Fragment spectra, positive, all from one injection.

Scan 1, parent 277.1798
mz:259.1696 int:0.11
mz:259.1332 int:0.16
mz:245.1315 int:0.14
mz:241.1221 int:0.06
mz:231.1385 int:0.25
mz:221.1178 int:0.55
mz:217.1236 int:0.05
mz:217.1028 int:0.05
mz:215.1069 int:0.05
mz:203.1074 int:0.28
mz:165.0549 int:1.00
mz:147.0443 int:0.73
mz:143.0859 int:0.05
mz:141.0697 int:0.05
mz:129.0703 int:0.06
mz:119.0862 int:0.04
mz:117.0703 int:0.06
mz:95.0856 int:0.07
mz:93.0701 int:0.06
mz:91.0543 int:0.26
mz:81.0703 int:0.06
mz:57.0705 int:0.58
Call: The ion is C17H25O3+. Likely class: Cinnamic acids and derivatives. Confidence 1.00. RT = 5.1 min

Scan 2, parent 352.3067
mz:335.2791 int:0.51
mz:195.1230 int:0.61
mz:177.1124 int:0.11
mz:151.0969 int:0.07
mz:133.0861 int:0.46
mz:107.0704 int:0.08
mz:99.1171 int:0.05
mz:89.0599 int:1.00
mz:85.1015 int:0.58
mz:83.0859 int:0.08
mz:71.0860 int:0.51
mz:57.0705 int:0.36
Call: Likely formula C18H38O5 ([M+NH4]+, ion C18H42NO5+). Likely class: Organooxygen compounds. Confidence 0.96. RT = 5.1 min.
Possible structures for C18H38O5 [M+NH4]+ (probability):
- 2-[2-[2-(2-decoxyethoxy)ethoxy]ethoxy]ethanol, CCCCCCCCCCOCCOCCOCCOCCO: 37%
- 2-[2-[2-[2-(8-methylnonoxy)ethoxy]ethoxy]ethoxy]ethanol, CC(C)CCCCCCCOCCOCCOCCOCCO: 5%
- none of these: 58%

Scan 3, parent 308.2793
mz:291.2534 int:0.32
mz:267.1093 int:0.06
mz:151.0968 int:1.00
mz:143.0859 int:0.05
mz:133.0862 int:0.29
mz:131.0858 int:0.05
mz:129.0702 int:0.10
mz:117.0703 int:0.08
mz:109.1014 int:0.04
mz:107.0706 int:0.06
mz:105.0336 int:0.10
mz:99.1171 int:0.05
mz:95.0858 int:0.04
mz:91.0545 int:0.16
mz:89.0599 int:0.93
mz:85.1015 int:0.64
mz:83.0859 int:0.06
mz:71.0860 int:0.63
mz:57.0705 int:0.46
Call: Likely formula C16H34O4 ([M+NH4]+, ion C16H38NO4+). Likely class: Organooxygen compounds. Confidence 0.95. RT = 5.1 min.
Possible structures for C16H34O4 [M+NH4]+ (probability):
- 2-[2-(2-decoxyethoxy)ethoxy]ethanol, CCCCCCCCCCOCCOCCOCCO: 49%
- 2-[2-[2-(8-methylnonoxy)ethoxy]ethoxy]ethanol, CC(C)CCCCCCCOCCOCCOCCO: 14%
- 2-[2-[2-(3-methylnonoxy)ethoxy]ethoxy]ethanol, CCCCCCC(C)CCOCCOCCOCCO: 6%
- 2-[2-[2-(7-methylnonoxy)ethoxy]ethoxy]ethanol, CCC(C)CCCCCCOCCOCCOCCO: 4%
- none of these: 27%

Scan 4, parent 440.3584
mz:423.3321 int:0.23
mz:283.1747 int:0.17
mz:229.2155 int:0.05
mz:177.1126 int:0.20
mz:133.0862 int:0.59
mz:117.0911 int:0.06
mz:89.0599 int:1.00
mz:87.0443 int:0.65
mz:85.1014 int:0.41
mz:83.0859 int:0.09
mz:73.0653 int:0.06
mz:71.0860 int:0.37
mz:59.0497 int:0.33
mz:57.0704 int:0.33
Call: Likely formula C22H46O7 ([M+NH4]+, ion C22H50NO7+). Likely class: Organooxygen compounds. Confidence 0.99. RT = 5.1 min.
Possible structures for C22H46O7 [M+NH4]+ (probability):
- CCCCCCCCCCOCCOCCOCCOCCOCCOCCO: 44%
- CC(C)CCCCCCCOCCOCCOCCOCCOCCOCCO: 7%
- none of these: 49%

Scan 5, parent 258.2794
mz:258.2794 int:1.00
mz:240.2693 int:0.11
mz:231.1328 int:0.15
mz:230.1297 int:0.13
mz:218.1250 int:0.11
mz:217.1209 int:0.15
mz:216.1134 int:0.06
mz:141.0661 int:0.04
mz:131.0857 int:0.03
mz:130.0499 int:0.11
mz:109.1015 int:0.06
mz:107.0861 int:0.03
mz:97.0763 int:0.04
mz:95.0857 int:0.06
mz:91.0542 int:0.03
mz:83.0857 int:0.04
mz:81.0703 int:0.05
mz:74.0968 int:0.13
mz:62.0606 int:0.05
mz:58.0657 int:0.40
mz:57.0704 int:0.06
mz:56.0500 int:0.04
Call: The ion is C16H36NO+. Confidence 0.93. RT = 5.2 min.
Possible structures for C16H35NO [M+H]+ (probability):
- 1-aminohexadecan-2-ol, CCCCCCCCCCCCCCC(O)CN: 5%
- 1-(tridecylamino)propan-2-ol, CCCCCCCCCCCCCNCC(C)O: 5%
- CCCCC(CC)CNCC(CC)CC(O)CC (in silico): 4%
- none of these: 86%

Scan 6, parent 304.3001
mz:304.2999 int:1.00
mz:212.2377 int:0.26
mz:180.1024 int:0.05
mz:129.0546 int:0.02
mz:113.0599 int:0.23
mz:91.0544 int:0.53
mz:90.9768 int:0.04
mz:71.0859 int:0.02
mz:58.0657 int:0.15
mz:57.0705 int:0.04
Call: Benzododecinium, CCCCCCCCCCCC[N+](C)(C)Cc1ccccc1 or a close isomer (C21H38N, [M]+). Likely class: Benzene and substituted derivatives. Confidence 0.96. RT = 5.2 min.
Possible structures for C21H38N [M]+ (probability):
- Benzododecinium, CCCCCCCCCCCC[N+](C)(C)Cc1ccccc1: 96%
- none of these: 4%

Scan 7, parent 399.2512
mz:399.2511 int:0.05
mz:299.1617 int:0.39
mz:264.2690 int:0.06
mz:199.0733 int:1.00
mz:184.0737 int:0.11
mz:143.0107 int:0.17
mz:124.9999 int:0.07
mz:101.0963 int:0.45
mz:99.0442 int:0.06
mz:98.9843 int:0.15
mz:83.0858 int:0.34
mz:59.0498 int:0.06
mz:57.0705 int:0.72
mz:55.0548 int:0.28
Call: C18H39O7P, seen as [M+H]+; assigned to Tri(butoxyethyl)phosphate, CCCCOCCOP(=O)(OCCOCCCC)OCCOCCCC. Likely class: Organic phosphoric acids and derivatives. Confidence 0.97. RT = 5.3 min.
Possible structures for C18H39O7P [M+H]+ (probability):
- Tri(butoxyethyl)phosphate, CCCCOCCOP(=O)(OCCOCCCC)OCCOCCCC: 97%
- none of these: 3%

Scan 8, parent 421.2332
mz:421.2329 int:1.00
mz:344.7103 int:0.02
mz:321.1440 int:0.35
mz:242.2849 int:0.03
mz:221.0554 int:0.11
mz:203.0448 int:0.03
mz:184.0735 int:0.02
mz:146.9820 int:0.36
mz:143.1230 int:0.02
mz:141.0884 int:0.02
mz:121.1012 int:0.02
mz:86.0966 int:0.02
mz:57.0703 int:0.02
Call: Likely formula C18H39O7P ([M+Na]+, ion C18H39NaO7P+). Likely class: Organic phosphoric acids and derivatives. Confidence 0.99. RT = 5.3 min.
Possible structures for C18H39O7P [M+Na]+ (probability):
- Tri(butoxyethyl)phosphate, CCCCOCCOP(=O)(OCCOCCCC)OCCOCCCC: 17%
- none of these: 83%

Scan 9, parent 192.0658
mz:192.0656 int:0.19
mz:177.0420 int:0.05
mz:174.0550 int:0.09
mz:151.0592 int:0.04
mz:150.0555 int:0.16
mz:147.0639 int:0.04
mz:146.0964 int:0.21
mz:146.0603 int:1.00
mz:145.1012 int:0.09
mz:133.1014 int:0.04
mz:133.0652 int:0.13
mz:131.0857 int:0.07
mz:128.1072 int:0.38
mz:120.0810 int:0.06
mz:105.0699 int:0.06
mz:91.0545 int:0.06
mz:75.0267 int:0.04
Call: Likely formula C10H9NO3 ([M+H]+, ion C10H10NO3+). Confidence 0.93. RT = 5.3 min.
Possible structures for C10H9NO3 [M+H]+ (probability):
- 5-hydroxyindole-3-acetic acid, O=C(O)Cc1c[nH]c2ccc(O)cc12: 11%
- (2-oxo-2,3-dihydro-1H-indol-3-yl)acetic acid, O=C(O)CC1C(O)=Nc2ccccc21: 4%
- none of these: 85%

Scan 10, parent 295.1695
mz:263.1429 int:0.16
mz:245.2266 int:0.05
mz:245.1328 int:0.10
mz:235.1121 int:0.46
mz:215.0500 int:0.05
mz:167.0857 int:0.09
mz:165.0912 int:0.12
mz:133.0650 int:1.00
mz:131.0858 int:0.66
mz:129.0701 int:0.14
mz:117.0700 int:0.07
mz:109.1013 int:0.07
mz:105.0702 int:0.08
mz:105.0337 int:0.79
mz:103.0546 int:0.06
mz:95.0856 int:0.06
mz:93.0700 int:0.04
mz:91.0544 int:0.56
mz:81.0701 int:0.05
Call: Likely formula C20H22O2 ([M+H]+, ion C20H23O2+). Confidence 0.92. RT = 5.3 min

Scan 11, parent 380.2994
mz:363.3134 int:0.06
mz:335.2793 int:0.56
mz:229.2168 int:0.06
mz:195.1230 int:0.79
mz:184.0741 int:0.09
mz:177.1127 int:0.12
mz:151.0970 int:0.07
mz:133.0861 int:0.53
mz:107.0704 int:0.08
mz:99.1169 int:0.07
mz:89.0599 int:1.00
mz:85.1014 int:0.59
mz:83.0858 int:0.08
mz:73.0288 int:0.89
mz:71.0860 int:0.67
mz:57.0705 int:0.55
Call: Likely formula C19H38O6 ([M+NH4]+, ion C19H42NO6+). Likely class: Carboxylic acids and derivatives. Confidence 0.98. RT = 5.4 min.
Possible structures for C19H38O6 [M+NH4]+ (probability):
- CCCCCCCCCCOCCOCCOCCOCCOC=O (in silico): 18%
- none of these: 82%

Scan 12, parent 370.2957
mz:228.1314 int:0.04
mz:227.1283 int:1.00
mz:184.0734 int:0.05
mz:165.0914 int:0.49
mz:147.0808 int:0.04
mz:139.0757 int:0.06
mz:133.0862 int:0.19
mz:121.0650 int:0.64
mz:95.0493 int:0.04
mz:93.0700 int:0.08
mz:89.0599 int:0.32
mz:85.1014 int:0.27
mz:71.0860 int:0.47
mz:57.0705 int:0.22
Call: Likely formula C21H36O4 ([M+NH4]+, ion C21H40NO4+). Likely class: Phenol ethers. Confidence 0.96. RT = 5.4 min.
Possible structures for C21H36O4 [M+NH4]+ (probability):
- CCCCCCC(C)(C)c1ccc(OCCOCCOCCO)cc1: 29%
- none of these: 71%

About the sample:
Source: Homo sapiens
Instrument: Q Exactive
Method: C18 positive ESI, Q Exactive
Material: urine
Clinical group: healthy
Extract: methanol
Study: Amerindians UrbanizationGradient
